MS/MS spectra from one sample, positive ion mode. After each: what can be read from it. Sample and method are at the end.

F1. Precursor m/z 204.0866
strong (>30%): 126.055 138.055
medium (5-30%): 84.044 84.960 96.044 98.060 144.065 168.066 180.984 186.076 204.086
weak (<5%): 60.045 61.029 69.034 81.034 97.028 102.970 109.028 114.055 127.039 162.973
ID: Fragments: 138.055 C7H8NO2+, 126.055 C6H8NO2+. Composition C8H14NO5+; not identified further. Retention 365 s.

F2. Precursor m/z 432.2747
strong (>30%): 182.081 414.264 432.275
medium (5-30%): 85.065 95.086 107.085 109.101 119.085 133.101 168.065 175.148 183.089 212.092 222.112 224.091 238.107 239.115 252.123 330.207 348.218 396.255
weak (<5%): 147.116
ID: Ion C25H38NO5+, likely [M+H]+ of C25H37NO5; structure open. Class: Prenol lipids. Retention 377 s.

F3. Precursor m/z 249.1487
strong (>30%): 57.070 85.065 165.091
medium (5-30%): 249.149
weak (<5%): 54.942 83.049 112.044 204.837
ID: Fragment formulas: 165.091 C10H13O2+, 85.065 C5H9O+, 57.070 C4H9+. Composition C15H21O3+; not identified further. Retention 378 s.

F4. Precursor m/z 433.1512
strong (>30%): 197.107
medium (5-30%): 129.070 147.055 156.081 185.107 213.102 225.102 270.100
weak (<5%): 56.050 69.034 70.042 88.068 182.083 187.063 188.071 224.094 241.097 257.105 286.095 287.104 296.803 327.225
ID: Ion C23H21N4O5+, likely [M+H]+ of C23H20N4O5; structure open. Class: Carboxylic acids and derivatives. Retention 389 s.
Structure candidates for C23H20N4O5 [M+H]+, most likely first: Tryptoquivaline G, CC1(C)C(=O)N2c3ccccc3C3(CC(n4cnc5ccccc5c4=O)C(=O)O3)C2N1O 0.30; other 0.70

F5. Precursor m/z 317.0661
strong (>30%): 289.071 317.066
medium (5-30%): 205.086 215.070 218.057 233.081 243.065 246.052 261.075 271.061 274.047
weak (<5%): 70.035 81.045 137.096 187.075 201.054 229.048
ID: Fragments: 289.071 C15H13O6+, 271.061 C15H11O5+, 261.075 C14H13O5+, 243.065 C14H11O4+, 233.081 C13H13O4+, 215.070 C13H11O3+. Composition C16H13O7+; not identified further. Retention 390 s.

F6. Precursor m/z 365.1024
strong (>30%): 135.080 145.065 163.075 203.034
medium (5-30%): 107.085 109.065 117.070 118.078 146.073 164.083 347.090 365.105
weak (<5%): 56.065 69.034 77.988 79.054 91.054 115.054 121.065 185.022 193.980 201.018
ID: Composition C21H17O6+; not identified further. Retention 392 s.

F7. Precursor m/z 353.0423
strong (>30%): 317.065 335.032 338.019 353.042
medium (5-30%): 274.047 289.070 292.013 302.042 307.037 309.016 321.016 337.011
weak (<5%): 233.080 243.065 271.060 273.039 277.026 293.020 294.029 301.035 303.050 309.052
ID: Tentative composition C16H14ClO7+. This ion alone may not settle the call. Retention 392 s.

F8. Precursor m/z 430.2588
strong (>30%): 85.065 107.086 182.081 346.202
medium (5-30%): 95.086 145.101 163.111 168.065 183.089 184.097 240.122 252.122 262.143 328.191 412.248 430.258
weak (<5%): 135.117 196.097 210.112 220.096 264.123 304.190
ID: Composition C25H36NO5+; not identified further. Retention 393 s.

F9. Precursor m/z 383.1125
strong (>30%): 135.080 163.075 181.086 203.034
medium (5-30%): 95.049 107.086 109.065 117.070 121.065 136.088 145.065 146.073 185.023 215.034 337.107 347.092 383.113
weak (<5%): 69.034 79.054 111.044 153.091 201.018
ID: [M+H]+, C21H18O7, CC1=CC(CC2(C)OC2COc2c3occc3cc3ccc(=O)oc23)OC1=O, 9-[[3-methyl-3-[(4-methyl-5-oxo-2H-furan-2-yl)methyl]oxiran-2-yl]methoxy]furo[3,2-g]chromen-7-one [level 2]. Retention 395 s.

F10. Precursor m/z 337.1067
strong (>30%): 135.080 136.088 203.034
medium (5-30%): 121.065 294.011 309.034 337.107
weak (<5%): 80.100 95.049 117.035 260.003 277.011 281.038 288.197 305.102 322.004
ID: Composition C20H17O5+; not identified further. Retention 396 s.

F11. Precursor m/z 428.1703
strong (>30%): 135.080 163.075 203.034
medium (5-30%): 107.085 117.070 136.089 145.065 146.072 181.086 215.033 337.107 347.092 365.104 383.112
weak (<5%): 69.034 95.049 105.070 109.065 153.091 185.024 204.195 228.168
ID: Composition C23H26NO7+; not identified further. Retention 397 s.

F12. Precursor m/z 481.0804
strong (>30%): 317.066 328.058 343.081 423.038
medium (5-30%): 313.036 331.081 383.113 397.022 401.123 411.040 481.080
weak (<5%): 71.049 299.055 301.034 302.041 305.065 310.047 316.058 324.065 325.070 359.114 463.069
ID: [M+H]+ of C21H20O11S; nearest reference COc1c2c(c(O)c3c(=O)c4c(OC)c(OS(=O)(=O)O)ccc4oc13)C1CCCC(C)(O2)O1, or a close isomer. Retention 403 s.

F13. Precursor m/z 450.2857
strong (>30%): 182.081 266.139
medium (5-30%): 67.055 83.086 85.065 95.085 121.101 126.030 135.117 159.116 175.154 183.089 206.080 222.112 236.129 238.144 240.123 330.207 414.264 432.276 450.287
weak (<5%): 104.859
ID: Composition C25H40NO6+; not identified further. Retention 422 s.

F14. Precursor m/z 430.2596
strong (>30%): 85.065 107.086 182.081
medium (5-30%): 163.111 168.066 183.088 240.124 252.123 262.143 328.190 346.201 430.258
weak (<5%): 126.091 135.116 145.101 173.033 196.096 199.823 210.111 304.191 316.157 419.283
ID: Ion C25H36NO5+, likely [M+H]+ of C25H35NO5; structure open. Class: Prenol lipids. Retention 426 s.

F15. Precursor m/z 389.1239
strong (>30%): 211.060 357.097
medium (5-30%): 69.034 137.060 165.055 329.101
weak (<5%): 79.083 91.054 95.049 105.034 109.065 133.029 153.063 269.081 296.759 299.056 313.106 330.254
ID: Putatively 3-O-methylfunicone (C20H20O8, [M+H]+): CC=Cc1occ(C(=O)c2c(OC)cc(OC)cc2C(=O)OC)c(=O)c1OC. Retention 427 s.

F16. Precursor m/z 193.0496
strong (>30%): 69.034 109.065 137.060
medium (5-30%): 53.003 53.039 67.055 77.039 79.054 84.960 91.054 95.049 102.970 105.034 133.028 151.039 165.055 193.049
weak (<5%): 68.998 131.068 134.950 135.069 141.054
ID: Composition C10H9O4+; not identified further. Retention 438 s.

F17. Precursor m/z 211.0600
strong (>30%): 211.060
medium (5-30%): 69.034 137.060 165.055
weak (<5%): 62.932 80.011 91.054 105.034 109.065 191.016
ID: Composition C10H11O5+; not identified further. Retention 438 s.

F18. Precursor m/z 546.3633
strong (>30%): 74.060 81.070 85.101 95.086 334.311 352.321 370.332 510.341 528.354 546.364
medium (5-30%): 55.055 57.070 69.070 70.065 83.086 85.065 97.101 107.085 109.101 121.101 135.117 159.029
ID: Ion C28H52NO9+, likely [M+H]+ of C28H51NO9; structure open. Retention 439 s.
Structure candidates, most likely first: CCCCC(C)C(=O)C(CC(C)CCCCCCC(O)CC(O)C(C)N)OC(=O)CC(CC(=O)O)C(=O)O as [M+H]+ (in silico) 0.19; CCCCC(C)C(OC(=O)CC(CC(=O)O)C(=O)O)C(O)CC(C)CC(O)CCCCC(O)CC(O)C(C)N as [M+H-H2O]+ 0.07; CCCCC(C)C(O)C(CC(C)CC(O)CCCCC(O)CC(O)C(C)N)OC(=O)CC(CC(=O)O)C(=O)O as [M+H-H2O]+ 0.06; other 0.68

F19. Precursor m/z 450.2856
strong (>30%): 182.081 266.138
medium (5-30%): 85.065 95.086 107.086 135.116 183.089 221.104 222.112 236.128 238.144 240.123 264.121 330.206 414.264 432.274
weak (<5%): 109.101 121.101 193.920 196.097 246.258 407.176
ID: Composition C25H40NO6+; not identified further. Class: Prenol lipids. Retention 489 s.

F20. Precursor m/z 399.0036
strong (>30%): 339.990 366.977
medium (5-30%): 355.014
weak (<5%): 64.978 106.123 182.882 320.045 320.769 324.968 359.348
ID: Fragment formulas: 366.977 C16H9Cl2O6+, 355.014 C16H13Cl2O5+. Ion C17H13Cl2O7+, likely [M+H]+ of C17H12Cl2O7; structure open. Retention 499 s.
Structure candidates for C17H12Cl2O7 [M+H]+, most likely first: Geodin, COC(=O)C1=CC(=O)C=C(OC)C12Oc1c(Cl)c(C)c(Cl)c(O)c1C2=O 0.27; COC(=O)C1=CC(=O)C=C(C)C12Oc1c(Cl)c(OC)c(Cl)c(O)c1C2=O (in silico) 0.04; other 0.69

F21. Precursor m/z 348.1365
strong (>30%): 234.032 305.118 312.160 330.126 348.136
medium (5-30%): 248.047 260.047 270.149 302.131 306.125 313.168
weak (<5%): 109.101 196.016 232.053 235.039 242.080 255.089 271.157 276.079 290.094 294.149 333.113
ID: Peaks explained: 330.126 C19H21ClNO2+, 312.160 C19H22NO3+, 234.032 C12H9ClNO2+. Ion C19H23ClNO3+, likely [M+H]+ of C19H22ClNO3; structure open. Retention 509 s.

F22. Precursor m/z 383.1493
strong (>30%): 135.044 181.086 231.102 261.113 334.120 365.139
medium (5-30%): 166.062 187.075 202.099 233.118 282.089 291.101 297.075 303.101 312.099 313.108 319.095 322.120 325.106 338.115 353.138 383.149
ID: Fragment formulas: 231.102 C14H15O3+, 135.044 C8H7O2+. Composition C22H23O6+; not identified further. Retention 509 s.

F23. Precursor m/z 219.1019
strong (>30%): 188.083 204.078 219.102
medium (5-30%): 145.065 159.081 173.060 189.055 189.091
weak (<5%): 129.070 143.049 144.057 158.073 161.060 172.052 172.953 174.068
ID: Composition C13H15O3+; not identified further. Retention 511 s.

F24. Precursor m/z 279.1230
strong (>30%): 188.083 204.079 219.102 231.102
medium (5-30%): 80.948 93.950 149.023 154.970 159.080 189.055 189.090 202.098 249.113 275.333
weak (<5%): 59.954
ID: Composition C15H19O5+; not identified further. Retention 511 s.

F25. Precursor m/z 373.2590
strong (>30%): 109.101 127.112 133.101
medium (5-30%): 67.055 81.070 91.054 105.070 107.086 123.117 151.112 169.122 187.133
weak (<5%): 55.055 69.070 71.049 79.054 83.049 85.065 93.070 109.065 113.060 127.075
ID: Main product ions: 151.112 C10H15O+, 133.101 C10H13+, 127.112 C8H15O+, 109.101 C8H13+, 107.086 C8H11+, 67.055 C5H7+. Composition C20H37O6+; not identified further. Retention 518 s.
Structure candidates, most likely first: verbalactone, CCCCCC1CC(O)CC(=O)OC(CCCCC)CC(O)CC(=O)O1 as [M+H]+ 0.09; 4-Hydroxy-10-methyl-2-oxecanone, CC1CCCCCC(O)CC(=O)O1 as [2M+H]+ 0.04; 4-hydroxy-6-(3-methylbutyl)oxan-2-one, CC(C)CCC1CC(O)CC(=O)O1 as [2M+H]+ 0.04; 4-hydroxy-6-pentyloxan-2-one, CCCCCC1CC(O)CC(=O)O1 as [2M+H]+ 0.03; other 0.80

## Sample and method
Instrument: Q Exactive
Preparation in this study: Natural product library plates analysed by LC-MS/MS, Q Exactive, positive ionisation mode.
Method: Q Exactive, positive mode
Material: natural product library plate
Study: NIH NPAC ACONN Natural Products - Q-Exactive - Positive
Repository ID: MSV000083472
